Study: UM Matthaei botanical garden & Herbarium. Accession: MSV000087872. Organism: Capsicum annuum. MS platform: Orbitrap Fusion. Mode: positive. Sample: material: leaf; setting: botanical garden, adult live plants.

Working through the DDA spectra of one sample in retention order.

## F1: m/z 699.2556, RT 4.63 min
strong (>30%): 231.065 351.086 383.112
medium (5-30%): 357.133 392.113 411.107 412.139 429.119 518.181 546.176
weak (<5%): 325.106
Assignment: Likely formula C38H38N2O11 ([M+H]+, ion C38H39N2O11+). Class: Aryltetralin lignans. Estimated probability 0.99.
Ranked candidates for C38H38N2O11 [M+H]+: 11% COc1cc(C2c3c(cc(OC)c(O)c3OC)C=C(C(=O)NC=Cc3ccc(O)cc3)C2C(=O)NCC(O)c2ccc(O)cc2)cc(OC)c1O (in silico) | 89% other
Peak formulas, by exact mass: 231.065 C13H11O4+ | 325.106 C19H17O5+ | 351.086 C20H15O6+ | 357.133 C20H21O6+ | 383.112 C21H19O7+ | 392.113 C22H18NO6+ | 411.107 C22H19O8+ | 412.139 C22H22NO7+ | 429.119 C22H21O9+ | 518.181 C29H28NO8+ | 546.176 C30H28NO9+

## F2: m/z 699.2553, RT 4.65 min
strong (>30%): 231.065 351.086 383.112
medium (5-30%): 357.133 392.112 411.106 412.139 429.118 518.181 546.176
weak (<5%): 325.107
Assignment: Likely formula C38H38N2O11 ([M+H]+, ion C38H39N2O11+). Class: Aryltetralin lignans. Estimated probability 0.99.
Ranked candidates for C38H38N2O11 [M+H]+: 11% COc1cc(C2c3c(cc(OC)c(O)c3OC)C=C(C(=O)NC=Cc3ccc(O)cc3)C2C(=O)NCC(O)c2ccc(O)cc2)cc(OC)c1O (in silico) | 89% other
Peak formulas, by exact mass: 231.065 C13H11O4+ | 325.107 C19H17O5+ | 351.086 C20H15O6+ | 357.133 C20H21O6+ | 383.112 C21H19O7+ | 392.112 C22H18NO6+ | 412.139 C22H22NO7+ | 429.118 C22H21O9+ | 518.181 C29H28NO8+ | 546.176 C30H28NO9+

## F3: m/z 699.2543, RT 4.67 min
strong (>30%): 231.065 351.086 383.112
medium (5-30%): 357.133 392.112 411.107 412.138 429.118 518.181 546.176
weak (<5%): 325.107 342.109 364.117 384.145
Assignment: Likely formula C38H38N2O11 ([M+H]+, ion C38H39N2O11+). Class: Aryltetralin lignans. Estimated probability 0.99.
Ranked candidates for C38H38N2O11 [M+H]+: 11% COc1cc(C2c3c(cc(OC)c(O)c3OC)C=C(C(=O)NC=Cc3ccc(O)cc3)C2C(=O)NCC(O)c2ccc(O)cc2)cc(OC)c1O (in silico) | 89% other
Peak formulas, by exact mass: 231.065 C13H11O4+ | 325.107 C19H17O5+ | 351.086 C20H15O6+ | 357.133 C20H21O6+ | 383.112 C21H19O7+ | 384.145 C21H22NO6+ | 392.112 C22H18NO6+ | 411.107 C22H19O8+ | 412.138 C22H22NO7+ | 429.118 C22H21O9+ | 518.181 C29H28NO8+ | 546.176 C30H28NO9+

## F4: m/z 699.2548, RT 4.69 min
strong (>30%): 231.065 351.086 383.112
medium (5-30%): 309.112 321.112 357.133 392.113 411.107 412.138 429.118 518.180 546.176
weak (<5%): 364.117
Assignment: Likely formula C38H38N2O11 ([M+H]+, ion C38H39N2O11+). Class: Aryltetralin lignans. Estimated probability 0.99.
Ranked candidates for C38H38N2O11 [M+H]+: 11% COc1cc(C2c3c(cc(OC)c(O)c3OC)C=C(C(=O)NC=Cc3ccc(O)cc3)C2C(=O)NCC(O)c2ccc(O)cc2)cc(OC)c1O (in silico) | 89% other
Peak formulas, by exact mass: 231.065 C13H11O4+ | 309.112 C19H17O4+ | 321.112 C20H17O4+ | 351.086 C20H15O6+ | 357.133 C20H21O6+ | 383.112 C21H19O7+ | 392.113 C22H18NO6+ | 411.107 C22H19O8+ | 412.138 C22H22NO7+ | 429.118 C22H21O9+ | 518.180 C29H28NO8+ | 546.176 C30H28NO9+

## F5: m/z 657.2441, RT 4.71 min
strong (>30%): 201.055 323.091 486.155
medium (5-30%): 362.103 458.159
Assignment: Likely formula C36H36N2O10 ([M+H]+, ion C36H37N2O10+). Estimated probability 0.99.
Ranked candidates for C36H36N2O10 [M+H]+: 9% COc1cc(C2c3cc(O)c(OC)cc3C=C(C(=O)NCC(O)c3ccc(O)cc3)C2C(=O)NCC(O)c2ccc(O)cc2)ccc1O (in silico) | 4% COc1cc(C2Oc3c(OC)cc(C=CC(=O)NCC(O)c4ccc(O)cc4)cc3C2C(=O)NCC(O)c2ccc(O)cc2)ccc1O (in silico) | 87% other
Peak formulas, by exact mass: 201.055 C12H9O3+ | 323.091 C19H15O5+ | 362.103 C21H16NO5+ | 458.159 C27H24NO6+ | 486.155 C28H24NO7+

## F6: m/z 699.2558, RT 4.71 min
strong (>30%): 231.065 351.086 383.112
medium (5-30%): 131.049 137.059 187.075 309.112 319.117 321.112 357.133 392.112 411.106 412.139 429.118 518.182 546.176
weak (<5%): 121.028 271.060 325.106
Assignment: Likely formula C38H38N2O11 ([M+H]+, ion C38H39N2O11+). Class: Aryltetralin lignans. Estimated probability 0.96.
Ranked candidates for C38H38N2O11 [M+H]+: 11% COc1cc(C2c3c(cc(OC)c(O)c3OC)C=C(C(=O)NC=Cc3ccc(O)cc3)C2C(=O)NCC(O)c2ccc(O)cc2)cc(OC)c1O (in silico) | 89% other
Peak formulas, by exact mass: 121.028 C7H5O2+ | 131.049 C9H7O+ | 137.059 C8H9O2+ | 187.075 C12H11O2+ | 231.065 C13H11O4+ | 271.060 C15H11O5+ | 309.112 C19H17O4+ | 319.117 C17H19O6+ | 321.112 C20H17O4+ | 325.106 C19H17O5+ | 351.086 C20H15O6+ | 357.133 C20H21O6+ | 383.112 C21H19O7+ | 392.112 C22H18NO6+ | 412.139 C22H22NO7+ | 429.118 C22H21O9+ | 518.182 C29H28NO8+ | 546.176 C30H28NO9+

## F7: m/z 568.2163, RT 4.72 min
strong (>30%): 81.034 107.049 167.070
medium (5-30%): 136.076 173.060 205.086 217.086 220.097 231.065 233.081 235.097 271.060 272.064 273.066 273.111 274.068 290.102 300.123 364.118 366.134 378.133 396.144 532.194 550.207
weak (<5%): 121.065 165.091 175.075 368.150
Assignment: Likely formula C30H33NO10 ([M+H]+, ion C30H34NO10+). Estimated probability 0.93.
Peak formulas, by exact mass: 81.034 C5H5O+ | 107.049 C7H7O+ | 121.065 C8H9O+ | 136.076 C8H10NO+ | 165.091 C10H13O2+ | 167.070 C9H11O3+ | 173.060 C11H9O2+ | 175.075 C11H11O2+ | 205.086 C12H13O3+ | 217.086 C13H13O3+ | 220.097 C12H14NO3+ | 231.065 C13H11O4+ | 233.081 C13H13O4+ | 235.097 C13H15O4+ | 271.060 C15H11O5+ | 273.111 C16H17O4+ | 290.102 C15H16NO5+ | 300.123 C17H18NO4+ | 364.118 C21H18NO5+ | 366.134 C21H20NO5+ | 368.150 C21H22NO5+ | 378.133 C22H20NO5+ | 396.144 C22H22NO6+ | 550.207 C30H32NO9+ loss of H2O

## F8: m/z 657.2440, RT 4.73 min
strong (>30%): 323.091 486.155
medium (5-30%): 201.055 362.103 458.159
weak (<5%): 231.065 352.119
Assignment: Likely formula C36H36N2O10 ([M+H]+, ion C36H37N2O10+). Estimated probability 0.99.
Ranked candidates for C36H36N2O10 [M+H]+: 9% COc1cc(C2c3cc(O)c(OC)cc3C=C(C(=O)NCC(O)c3ccc(O)cc3)C2C(=O)NCC(O)c2ccc(O)cc2)ccc1O (in silico) | 4% COc1cc(C2Oc3c(OC)cc(C=CC(=O)NCC(O)c4ccc(O)cc4)cc3C2C(=O)NCC(O)c2ccc(O)cc2)ccc1O (in silico) | 87% other
Peak formulas, by exact mass: 201.055 C12H9O3+ | 231.065 C13H11O4+ | 323.091 C19H15O5+ | 352.119 C20H18NO5+ | 362.103 C21H16NO5+ | 458.159 C27H24NO6+ | 486.155 C28H24NO7+
